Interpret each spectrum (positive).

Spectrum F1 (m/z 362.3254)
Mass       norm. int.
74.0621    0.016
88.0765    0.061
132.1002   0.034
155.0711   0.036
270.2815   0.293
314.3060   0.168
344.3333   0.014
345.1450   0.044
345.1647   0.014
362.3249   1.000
Ion formula C20H44NO4+; adduct and structure open. Class: Organonitrogen compounds. Retention 6.6 min.
Possible structures for C20H43NO4 [M+H]+ (probability): 3-[2,3-dihydroxypropyl(tetradecyl)amino]propane-1,2-diol, CCCCCCCCCCCCCCN(CC(O)CO)CC(O)CO 23%; none of these 77%
Peaks: m/z 88.0765 C4H10NO+; m/z 132.1002 C6H14NO2+; m/z 270.2815 C17H36NO+; m/z 314.3060 C19H40NO2+; m/z 362.3249 precursor

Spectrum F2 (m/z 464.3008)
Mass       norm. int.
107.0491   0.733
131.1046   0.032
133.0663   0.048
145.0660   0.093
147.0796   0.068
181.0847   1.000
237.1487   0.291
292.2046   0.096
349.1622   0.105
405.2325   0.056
Ion formula C26H42NO6+; adduct and structure open. Retention 6.7 min.
Peaks: m/z 107.0491 C7H7O+; m/z 133.0663 C9H9O+; m/z 145.0660 C10H9O+; m/z 147.0796 C10H11O+; m/z 181.0847 C10H13O3+; m/z 237.1487 C14H21O3+; m/z 349.1622 C19H25O6+

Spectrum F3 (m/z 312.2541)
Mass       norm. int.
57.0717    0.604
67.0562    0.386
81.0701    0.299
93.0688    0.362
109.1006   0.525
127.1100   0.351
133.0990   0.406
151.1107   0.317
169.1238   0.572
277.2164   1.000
Ion formula C18H34NO3+; adduct and structure open. Retention 6.6 min.
Peaks: m/z 81.0701 C6H9+; m/z 93.0688 C7H9+; m/z 109.1006 C8H13+; m/z 127.1100 C8H15O+; m/z 151.1107 C10H15O+; m/z 169.1238 C10H17O2+; m/z 277.2164 C18H29O2+

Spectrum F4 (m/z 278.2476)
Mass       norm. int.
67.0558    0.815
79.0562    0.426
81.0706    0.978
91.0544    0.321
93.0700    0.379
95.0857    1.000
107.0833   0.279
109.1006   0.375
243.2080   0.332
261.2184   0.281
Ion formula C18H32NO+; adduct and structure open. Retention 6.3 min.
Peaks: m/z 67.0558 C5H7+; m/z 81.0706 C6H9+; m/z 91.0544 C7H7+; m/z 93.0700 C7H9+; m/z 95.0857 C7H11+; m/z 109.1006 C8H13+; m/z 243.2080 C18H27+

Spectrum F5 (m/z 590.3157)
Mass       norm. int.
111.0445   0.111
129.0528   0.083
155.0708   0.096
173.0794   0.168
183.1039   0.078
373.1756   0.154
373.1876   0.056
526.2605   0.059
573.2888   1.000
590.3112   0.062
Likely formula C28H44O12 ([M+NH4]+, ion C28H48NO12+). Retention 5.6 min.
Possible structures for C28H44O12 [M+NH4]+ (probability): O=C1CCCCC(=O)OCCCCOC(=O)CCC(=O)OCCCCOC(=O)CCCCC(=O)OCCCCO1 (in silico) 11%; none of these 89%
Peaks: m/z 111.0445 C6H7O2+; m/z 155.0708 C8H11O3+; m/z 173.0794 C8H13O4+; m/z 373.1876 C18H29O8+; m/z 526.2605 C26H40NO10+; m/z 573.2888 C28H45O12+; m/z 590.3112 precursor

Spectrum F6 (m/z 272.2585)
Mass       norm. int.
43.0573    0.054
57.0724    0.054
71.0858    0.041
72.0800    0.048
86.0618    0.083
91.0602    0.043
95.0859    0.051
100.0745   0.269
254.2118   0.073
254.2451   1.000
Ion formula C16H34NO2+; adduct and structure open. May be an in-source fragment. Retention 5.8 min.
Peaks: m/z 71.0858 C5H11+; m/z 72.0800 C4H10N+; m/z 95.0859 C7H11+; m/z 100.0745 C5H10NO+; m/z 254.2451 C16H32NO+

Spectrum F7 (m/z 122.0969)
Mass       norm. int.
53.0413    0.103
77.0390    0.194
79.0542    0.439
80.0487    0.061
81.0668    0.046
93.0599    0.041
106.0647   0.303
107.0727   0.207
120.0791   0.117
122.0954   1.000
Likely formula C8H11N ([M+H]+, ion C8H12N+). Class: Pyridines and derivatives. Retention 6.1 min.
Possible structures for C8H11N [M+H]+ (probability): 2,4,6-Trimethylpyridine, Cc1cc(C)nc(C)c1 15%; 2,3,6-trimethylpyridine, Cc1ccc(C)c(C)n1 6%; 2,3,5-Trimethylpyridine, Cc1cnc(C)c(C)c1 4%; none of these 75%
Peaks: m/z 77.0390 C6H5+; m/z 79.0542 C6H7+; m/z 80.0487 C5H6N+; m/z 106.0647 C7H8N+; m/z 122.0954 precursor

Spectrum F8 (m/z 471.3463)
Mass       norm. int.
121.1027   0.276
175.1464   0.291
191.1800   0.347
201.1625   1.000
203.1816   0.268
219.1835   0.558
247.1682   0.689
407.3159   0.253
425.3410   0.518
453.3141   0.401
Ion formula C30H47O4+; adduct and structure open. Class: Prenol lipids. Retention 6.7 min.
Peaks: m/z 121.1027 C9H13+; m/z 175.1464 C13H19+; m/z 191.1800 C14H23+; m/z 201.1625 C15H21+; m/z 203.1816 C15H23+; m/z 247.1682 C16H23O2+; m/z 407.3159 C25H43O4+; m/z 425.3410 C29H45O2+

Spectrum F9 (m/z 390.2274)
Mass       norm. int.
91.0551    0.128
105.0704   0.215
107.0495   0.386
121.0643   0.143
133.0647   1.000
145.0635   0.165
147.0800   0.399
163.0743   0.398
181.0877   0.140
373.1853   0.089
Ion formula C22H32NO5+; adduct and structure open. Retention 6.1 min.
Peaks: m/z 91.0551 C7H7+; m/z 105.0704 C8H9+; m/z 107.0495 C7H7O+; m/z 121.0643 C8H9O+; m/z 133.0647 C9H9O+; m/z 145.0635 C10H9O+; m/z 147.0800 C10H11O+; m/z 163.0743 C10H11O2+; m/z 181.0877 C10H13O3+

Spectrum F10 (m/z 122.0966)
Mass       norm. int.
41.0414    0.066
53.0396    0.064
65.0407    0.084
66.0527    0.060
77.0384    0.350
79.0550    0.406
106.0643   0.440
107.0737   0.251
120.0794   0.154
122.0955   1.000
Likely formula C8H11N ([M+H]+, ion C8H12N+). Class: Pyridines and derivatives. Retention 5.6 min.
Possible structures for C8H11N [M+H]+ (probability): 2,4,6-Trimethylpyridine, Cc1cc(C)nc(C)c1 15%; 2,3,6-trimethylpyridine, Cc1ccc(C)c(C)n1 6%; 2,3,5-Trimethylpyridine, Cc1cnc(C)c(C)c1 4%; none of these 75%
Peaks: m/z 53.0396 C4H5+; m/z 77.0384 C6H5+; m/z 79.0550 C6H7+; m/z 106.0643 C7H8N+; m/z 122.0955 precursor

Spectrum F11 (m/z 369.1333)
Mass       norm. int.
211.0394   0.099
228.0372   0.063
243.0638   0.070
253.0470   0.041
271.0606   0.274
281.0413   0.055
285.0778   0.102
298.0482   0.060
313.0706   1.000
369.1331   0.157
Likely formula C21H20O6 ([M+H]+, ion C21H21O6+). Retention 5.3 min.
Possible structures for C21H20O6 [M+H]+ (probability): Glycycoumarin, COc1c(CC=C(C)C)c(O)cc2oc(=O)c(-c3ccc(O)cc3O)cc12 29%; Glicoricone, COc1c(CC=C(C)C)c(O)cc(O)c1-c1coc2cc(O)ccc2c1=O 8%; 7-O-Methylluteone, COc1cc2occ(-c3ccc(O)cc3O)c(=O)c2c(O)c1CC=C(C)C 6%; COc1cc(O)c(CC=C(C)C)c(O)c1-c1coc2cc(O)ccc2c1=O (in silico) 5%; COc1cc(-c2coc3c(CC=C(C)C)c(O)ccc3c2=O)c(O)cc1O (in silico) 4%; none of these 48%
Peaks: m/z 211.0394 C13H7O3+; m/z 243.0638 C14H11O4+; m/z 253.0470 C15H9O4+; m/z 271.0606 C15H11O5+; m/z 285.0778 C16H13O5+; m/z 313.0706 C17H13O6+; m/z 369.1331 precursor

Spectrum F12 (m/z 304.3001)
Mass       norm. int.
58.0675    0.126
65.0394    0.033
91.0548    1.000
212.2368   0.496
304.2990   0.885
[M]+ of C21H38N: Benzododecinium, CCCCCCCCCCCC[N+](C)(C)Cc1ccccc1, or an isomer much like it. Class: Benzene and substituted derivatives. Retention 6.3 min.
Possible structures for C21H38N [M]+ (probability): Benzododecinium, CCCCCCCCCCCC[N+](C)(C)Cc1ccccc1 48%; none of these 52%
Peaks: m/z 91.0548 C7H7+; m/z 212.2368 C14H30N+; m/z 304.2990 precursor

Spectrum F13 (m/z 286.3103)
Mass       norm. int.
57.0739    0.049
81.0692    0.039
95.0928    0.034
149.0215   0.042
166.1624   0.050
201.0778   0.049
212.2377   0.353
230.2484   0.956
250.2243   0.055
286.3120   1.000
Likely formula C18H39NO ([M+H]+, ion C18H40NO+). Retention 6.2 min.
Peaks: m/z 81.0692 C6H9+; m/z 212.2377 C14H30N+; m/z 230.2484 C14H32NO+; m/z 286.3120 precursor

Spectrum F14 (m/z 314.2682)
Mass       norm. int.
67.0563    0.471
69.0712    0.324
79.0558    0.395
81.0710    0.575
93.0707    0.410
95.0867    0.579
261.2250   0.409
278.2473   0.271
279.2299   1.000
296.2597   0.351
Ion formula C18H36NO3+; adduct and structure open. Retention 5.9 min.
Peaks: m/z 69.0712 C5H9+; m/z 79.0558 C6H7+; m/z 81.0710 C6H9+; m/z 93.0707 C7H9+; m/z 95.0867 C7H11+; m/z 278.2473 C18H32NO+; m/z 279.2299 C18H31O2+; m/z 296.2597 C18H34NO2+

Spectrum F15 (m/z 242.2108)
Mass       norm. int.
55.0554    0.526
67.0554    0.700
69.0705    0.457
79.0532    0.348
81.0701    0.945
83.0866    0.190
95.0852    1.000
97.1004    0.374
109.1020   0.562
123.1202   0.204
Ion formula C14H28NO2+; adduct and structure open. Retention 5.6 min.
Peaks: m/z 55.0554 C4H7+; m/z 67.0554 C5H7+; m/z 69.0705 C5H9+; m/z 79.0532 C6H7+; m/z 81.0701 C6H9+; m/z 83.0866 C6H11+; m/z 95.0852 C7H11+; m/z 97.1004 C7H13+; m/z 109.1020 C8H13+

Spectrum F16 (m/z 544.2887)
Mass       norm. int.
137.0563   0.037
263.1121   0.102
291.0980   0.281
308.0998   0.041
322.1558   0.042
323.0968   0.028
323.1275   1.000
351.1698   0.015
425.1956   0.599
Ion formula C30H42NO8+; adduct and structure open. Retention 6.4 min.
Peaks: m/z 263.1121 C11H19O7+; m/z 323.1275 C20H19O4+; m/z 425.1956 C25H29O6+

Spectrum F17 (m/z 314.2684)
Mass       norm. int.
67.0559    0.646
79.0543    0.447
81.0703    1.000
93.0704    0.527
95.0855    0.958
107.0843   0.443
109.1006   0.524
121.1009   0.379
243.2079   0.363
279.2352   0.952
Ion formula C18H36NO3+; adduct and structure open. Retention 6.3 min.
Peaks: m/z 67.0559 C5H7+; m/z 79.0543 C6H7+; m/z 81.0703 C6H9+; m/z 93.0704 C7H9+; m/z 95.0855 C7H11+; m/z 107.0843 C8H11+; m/z 109.1006 C8H13+; m/z 121.1009 C9H13+

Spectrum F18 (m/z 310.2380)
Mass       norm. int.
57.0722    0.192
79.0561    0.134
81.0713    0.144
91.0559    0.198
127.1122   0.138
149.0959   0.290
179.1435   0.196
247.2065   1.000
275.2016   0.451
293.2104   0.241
Ion formula C18H32NO3+; adduct and structure open. Retention 6.3 min.
Peaks: m/z 81.0713 C6H9+; m/z 91.0559 C7H7+; m/z 127.1122 C8H15O+; m/z 149.0959 C10H13O+; m/z 179.1435 C12H19O+; m/z 247.2065 C17H27O+; m/z 275.2016 C18H27O2+; m/z 293.2104 C18H29O3+

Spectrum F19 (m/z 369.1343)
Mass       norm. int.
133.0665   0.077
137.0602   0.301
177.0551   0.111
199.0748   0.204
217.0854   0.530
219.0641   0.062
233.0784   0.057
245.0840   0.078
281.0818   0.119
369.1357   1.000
Likely formula C21H20O6 ([M+H]+, ion C21H21O6+). Retention 6.6 min.
Peaks: m/z 133.0665 C9H9O+; m/z 137.0602 C8H9O2+; m/z 177.0551 C10H9O3+; m/z 199.0748 C13H11O2+; m/z 217.0854 C13H13O3+; m/z 219.0641 C12H11O4+; m/z 233.0784 C13H13O4+; m/z 281.0818 C17H13O4+; m/z 369.1357 precursor

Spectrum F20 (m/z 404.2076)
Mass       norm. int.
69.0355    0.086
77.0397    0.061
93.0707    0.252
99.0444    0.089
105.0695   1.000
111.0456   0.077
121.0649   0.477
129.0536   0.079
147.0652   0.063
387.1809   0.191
Likely formula C22H26O6 ([M+NH4]+, ion C22H30NO6+). Retention 5.8 min.
Possible structures for C22H26O6 [M+NH4]+ (probability): Cc1ccc(C2OC3COC(c4ccc(C)cc4)OC3C(C(O)CO)O2)cc1 47%; Cc1ccc(C2OCC(C(O)C(O)C3COC(c4ccc(C)cc4)O3)O2)cc1 9%; Cc1ccccc1C1OC2COC(c3ccccc3C)OC2C(C(O)CO)O1 4%; Cc1ccc(C2OCC(C3OC(c4ccc(C)cc4)OC3C(O)CO)O2)cc1 3%; none of these 37%
Peaks: m/z 77.0397 C6H5+; m/z 93.0707 C7H9+; m/z 99.0444 C5H7O2+; m/z 105.0695 C8H9+; m/z 111.0456 C6H7O2+; m/z 121.0649 C8H9O+; m/z 129.0536 C6H9O3+; m/z 147.0652 C6H11O4+; m/z 387.1809 C22H27O6+

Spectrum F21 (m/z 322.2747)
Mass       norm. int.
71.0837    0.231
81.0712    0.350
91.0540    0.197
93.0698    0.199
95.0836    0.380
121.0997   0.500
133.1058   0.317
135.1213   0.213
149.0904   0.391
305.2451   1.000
Ion formula C20H36NO2+; adduct and structure open. Retention 6.1 min.
Peaks: m/z 81.0712 C6H9+; m/z 91.0540 C7H7+; m/z 93.0698 C7H9+; m/z 121.0997 C9H13+; m/z 305.2451 C20H33O2+

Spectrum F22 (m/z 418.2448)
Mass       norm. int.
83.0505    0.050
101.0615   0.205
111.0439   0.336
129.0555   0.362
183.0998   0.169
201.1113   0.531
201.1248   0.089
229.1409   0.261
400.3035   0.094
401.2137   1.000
Ion formula C20H36NO8+; adduct and structure open. Retention 5.3 min.
Peaks: m/z 83.0505 C5H7O+; m/z 111.0439 C6H7O2+; m/z 129.0555 C6H9O3+; m/z 183.0998 C10H15O3+; m/z 201.1113 C10H17O4+; m/z 401.2137 C20H33O8+

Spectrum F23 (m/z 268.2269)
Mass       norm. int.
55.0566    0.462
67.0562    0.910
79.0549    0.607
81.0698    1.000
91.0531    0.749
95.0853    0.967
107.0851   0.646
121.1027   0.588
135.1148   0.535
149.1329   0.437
Ion formula C16H30NO2+; adduct and structure open. Retention 6.1 min.
Peaks: m/z 79.0549 C6H7+; m/z 81.0698 C6H9+; m/z 91.0531 C7H7+; m/z 95.0853 C7H11+; m/z 107.0851 C8H11+; m/z 121.1027 C9H13+; m/z 149.1329 C11H17+

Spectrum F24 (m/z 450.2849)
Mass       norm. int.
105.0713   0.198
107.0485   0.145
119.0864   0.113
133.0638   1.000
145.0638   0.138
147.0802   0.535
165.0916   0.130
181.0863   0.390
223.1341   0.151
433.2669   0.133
Likely formula C25H36O6 ([M+NH4]+, ion C25H40NO6+). Class: Benzene and substituted derivatives. Retention 6.3 min.
Peaks: m/z 105.0713 C8H9+; m/z 107.0485 C7H7O+; m/z 119.0864 C9H11+; m/z 133.0638 C9H9O+; m/z 145.0638 C10H9O+; m/z 147.0802 C10H11O+; m/z 165.0916 C10H13O2+; m/z 181.0863 C10H13O3+; m/z 223.1341 C13H19O3+

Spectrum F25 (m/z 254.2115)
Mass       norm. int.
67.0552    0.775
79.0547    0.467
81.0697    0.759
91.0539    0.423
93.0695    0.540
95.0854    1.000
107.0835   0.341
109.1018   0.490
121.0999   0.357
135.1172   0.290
Ion formula C15H28NO2+; adduct and structure open. Retention 5.7 min.
Peaks: m/z 67.0552 C5H7+; m/z 79.0547 C6H7+; m/z 81.0697 C6H9+; m/z 91.0539 C7H7+; m/z 93.0695 C7H9+; m/z 95.0854 C7H11+; m/z 109.1018 C8H13+; m/z 121.0999 C9H13+; m/z 135.1172 C10H15+

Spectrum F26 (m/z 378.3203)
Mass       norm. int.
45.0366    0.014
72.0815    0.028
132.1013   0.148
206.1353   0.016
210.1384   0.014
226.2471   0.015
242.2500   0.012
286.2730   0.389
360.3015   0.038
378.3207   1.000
Ion formula C20H44NO5+; adduct and structure open. Retention 5.8 min.
Possible structures for C20H44NO5 [M]+ (probability): CCCCCCCCCCCC[N+](CCO)(CC(O)CO)CC(O)CO (in silico) 20%; none of these 80%
Peaks: m/z 72.0815 C4H10N+; m/z 132.1013 C6H14NO2+; m/z 286.2730 C17H36NO2+; m/z 378.3207 precursor

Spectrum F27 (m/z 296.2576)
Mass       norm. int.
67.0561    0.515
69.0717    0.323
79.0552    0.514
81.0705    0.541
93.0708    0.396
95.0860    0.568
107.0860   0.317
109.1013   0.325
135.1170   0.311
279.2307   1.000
Ion formula C18H34NO2+; adduct and structure open. Retention 5.5 min.
Peaks: m/z 79.0552 C6H7+; m/z 81.0705 C6H9+; m/z 93.0708 C7H9+; m/z 95.0860 C7H11+; m/z 107.0860 C8H11+; m/z 109.1013 C8H13+; m/z 135.1170 C10H15+; m/z 279.2307 C18H31O2+

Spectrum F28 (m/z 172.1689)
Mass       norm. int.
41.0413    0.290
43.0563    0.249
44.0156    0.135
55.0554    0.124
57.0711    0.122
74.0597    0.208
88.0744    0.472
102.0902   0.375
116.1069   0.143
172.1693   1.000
Likely formula C10H21NO ([M+H]+, ion C10H22NO+). Retention 6.1 min.
Possible structures for C10H21NO [M+H]+ (probability): Decanamide, CCCCCCCCCC(N)=O 49%; none of these 51%
Peaks: m/z 55.0554 C4H7+; m/z 57.0711 C4H9+; m/z 74.0597 C3H8NO+; m/z 88.0744 C4H10NO+; m/z 102.0902 C5H12NO+; m/z 116.1069 C6H14NO+; m/z 172.1693 precursor

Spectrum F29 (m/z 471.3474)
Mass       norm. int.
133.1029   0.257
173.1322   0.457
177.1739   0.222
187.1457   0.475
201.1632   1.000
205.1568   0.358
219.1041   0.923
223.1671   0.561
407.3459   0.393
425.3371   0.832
Ion formula C30H47O4+; adduct and structure open. Class: Prenol lipids. Retention 6.3 min.
Possible structures (probability): euscaphic acid, CC1CCC2(C(=O)O)CCC3(C)C(=CCC4C5(C)CC(O)C(O)C(C)(C)C5CCC43C)C2C1(C)O as [M+H-H2O]+ 21%; C=C1CCC2(C(=O)O)CCC3(C)C(=CCC4C5(C)CC(O)C(O)C(C)(C)C5CCC43C)C2C1C as [M+H]+ 4%; uncaric acid, CC1CCC2(C(=O)O)CCC3(C)C(=CCC4C5(C)CCC(O)C(C)(C)C5C(O)CC43C)C2C1(C)O as [M+H-H2O]+ 4%; none of these 71%
Peaks: m/z 133.1029 C10H13+; m/z 173.1322 C13H17+; m/z 201.1632 C15H21+; m/z 205.1568 C14H21O+; m/z 223.1671 C14H23O2+; m/z 425.3371 C29H45O2+

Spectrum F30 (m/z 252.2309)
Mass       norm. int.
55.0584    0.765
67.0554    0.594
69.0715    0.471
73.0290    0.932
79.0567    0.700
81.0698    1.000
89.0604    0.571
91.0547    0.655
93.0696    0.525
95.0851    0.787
Ion formula C16H30NO+; adduct and structure open. Retention 6.2 min.
Peaks: m/z 67.0554 C5H7+; m/z 69.0715 C5H9+; m/z 81.0698 C6H9+; m/z 91.0547 C7H7+; m/z 93.0696 C7H9+; m/z 95.0851 C7H11+

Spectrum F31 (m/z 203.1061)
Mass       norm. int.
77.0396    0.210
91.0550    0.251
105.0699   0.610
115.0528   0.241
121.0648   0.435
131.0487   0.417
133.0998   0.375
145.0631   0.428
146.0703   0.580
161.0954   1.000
Ion formula C13H15O2+; adduct and structure open. Retention 6.8 min.
Peaks: m/z 77.0396 C6H5+; m/z 91.0550 C7H7+; m/z 105.0699 C8H9+; m/z 115.0528 C9H7+; m/z 121.0648 C8H9O+; m/z 131.0487 C9H7O+; m/z 133.0998 C10H13+; m/z 145.0631 C10H9O+; m/z 161.0954 C11H13O+

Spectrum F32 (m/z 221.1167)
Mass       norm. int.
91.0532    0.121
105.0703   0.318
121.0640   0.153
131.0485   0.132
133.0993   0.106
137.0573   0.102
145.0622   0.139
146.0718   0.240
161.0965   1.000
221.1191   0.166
Ion formula C13H17O3+; adduct and structure open. Retention 6.8 min.
Peaks: m/z 91.0532 C7H7+; m/z 105.0703 C8H9+; m/z 121.0640 C8H9O+; m/z 131.0485 C9H7O+; m/z 161.0965 C11H13O+; m/z 221.1191 precursor

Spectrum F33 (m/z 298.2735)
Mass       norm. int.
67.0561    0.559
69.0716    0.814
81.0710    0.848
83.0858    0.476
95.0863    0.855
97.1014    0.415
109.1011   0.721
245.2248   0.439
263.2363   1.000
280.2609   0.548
Ion formula C18H36NO2+; adduct and structure open. Class: Fatty Acyls. Retention 6.6 min.
Peaks: m/z 69.0716 C5H9+; m/z 81.0710 C6H9+; m/z 83.0858 C6H11+; m/z 95.0863 C7H11+; m/z 97.1014 C7H13+; m/z 109.1011 C8H13+; m/z 245.2248 C18H29+; m/z 263.2363 C18H31O+; m/z 280.2609 C18H34NO+

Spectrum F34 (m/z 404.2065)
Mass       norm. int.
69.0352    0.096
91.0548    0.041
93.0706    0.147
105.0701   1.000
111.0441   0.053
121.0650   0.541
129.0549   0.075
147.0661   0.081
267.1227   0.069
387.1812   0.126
Ion formula C22H30NO6+; adduct and structure open. Retention 5.4 min.
Peaks: m/z 69.0352 C4H5O+; m/z 91.0548 C7H7+; m/z 93.0706 C7H9+; m/z 105.0701 C8H9+; m/z 111.0441 C6H7O2+; m/z 121.0650 C8H9O+; m/z 129.0549 C6H9O3+; m/z 147.0661 C6H11O4+; m/z 267.1227 C14H19O5+; m/z 387.1812 C22H27O6+

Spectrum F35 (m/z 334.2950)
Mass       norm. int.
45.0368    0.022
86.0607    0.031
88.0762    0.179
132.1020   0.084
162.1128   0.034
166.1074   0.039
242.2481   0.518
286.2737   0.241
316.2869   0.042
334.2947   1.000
Likely formula C18H39NO4 ([M+H]+, ion C18H40NO4+). Retention 5.9 min.
Possible structures for C18H39NO4 [M+H]+ (probability): CCCCCCCCCCCC[N+]([O-])(CCO)CCOCCO (in silico) 12%; 3-[2,3-dihydroxypropyl(dodecyl)amino]propane-1,2-diol, CCCCCCCCCCCCN(CC(O)CO)CC(O)CO 11%; none of these 77%
Peaks: m/z 86.0607 C4H8NO+; m/z 88.0762 C4H10NO+; m/z 132.1020 C6H14NO2+; m/z 162.1128 C7H16NO3+; m/z 166.1074 C6H16NO4+; m/z 242.2481 C15H32NO+; m/z 286.2737 C17H36NO2+; m/z 316.2869 C18H38NO3+; m/z 334.2947 precursor

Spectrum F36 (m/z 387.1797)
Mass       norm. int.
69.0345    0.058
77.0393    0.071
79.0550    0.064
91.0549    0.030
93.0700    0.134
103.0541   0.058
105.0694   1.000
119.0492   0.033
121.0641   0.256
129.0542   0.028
Likely formula C22H26O6 ([M+H]+, ion C22H27O6+). Retention 5.4 min.
Possible structures for C22H26O6 [M+H]+ (probability): Cc1ccc(C2OC3COC(c4ccc(C)cc4)OC3C(C(O)CO)O2)cc1 51%; Cc1ccc(C2OCC(C3OC(c4ccc(C)cc4)OC3C(O)CO)O2)cc1 5%; Cc1ccc(C2OCC(C(O)C(O)C3COC(c4ccc(C)cc4)O3)O2)cc1 4%; none of these 40%
Peaks: m/z 69.0345 C4H5O+; m/z 77.0393 C6H5+; m/z 79.0550 C6H7+; m/z 93.0700 C7H9+; m/z 103.0541 C8H7+; m/z 105.0694 C8H9+; m/z 121.0641 C8H9O+

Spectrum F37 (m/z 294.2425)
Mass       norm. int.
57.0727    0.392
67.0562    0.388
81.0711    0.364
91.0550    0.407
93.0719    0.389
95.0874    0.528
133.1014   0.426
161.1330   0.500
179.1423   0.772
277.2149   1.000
Ion formula C18H32NO2+; adduct and structure open. Retention 5.9 min.
Peaks: m/z 81.0711 C6H9+; m/z 91.0550 C7H7+; m/z 133.1014 C10H13+; m/z 161.1330 C12H17+; m/z 179.1423 C12H19O+; m/z 277.2149 C18H29O2+

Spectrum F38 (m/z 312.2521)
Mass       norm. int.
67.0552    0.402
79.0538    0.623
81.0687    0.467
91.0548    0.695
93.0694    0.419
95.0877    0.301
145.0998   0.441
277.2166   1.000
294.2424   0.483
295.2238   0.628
Ion formula C18H34NO3+; adduct and structure open. Retention 5.8 min.
Peaks: m/z 67.0552 C5H7+; m/z 79.0538 C6H7+; m/z 81.0687 C6H9+; m/z 91.0548 C7H7+; m/z 93.0694 C7H9+; m/z 145.0998 C11H13+; m/z 277.2166 C18H29O2+; m/z 294.2424 C18H32NO2+; m/z 295.2238 C18H31O3+

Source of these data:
Source given for the study: unidentified soil organisms
Acquired on: TripleTOF 5600
This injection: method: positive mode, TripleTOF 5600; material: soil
Dataset: Nitrogen deposition soil samples
Accession: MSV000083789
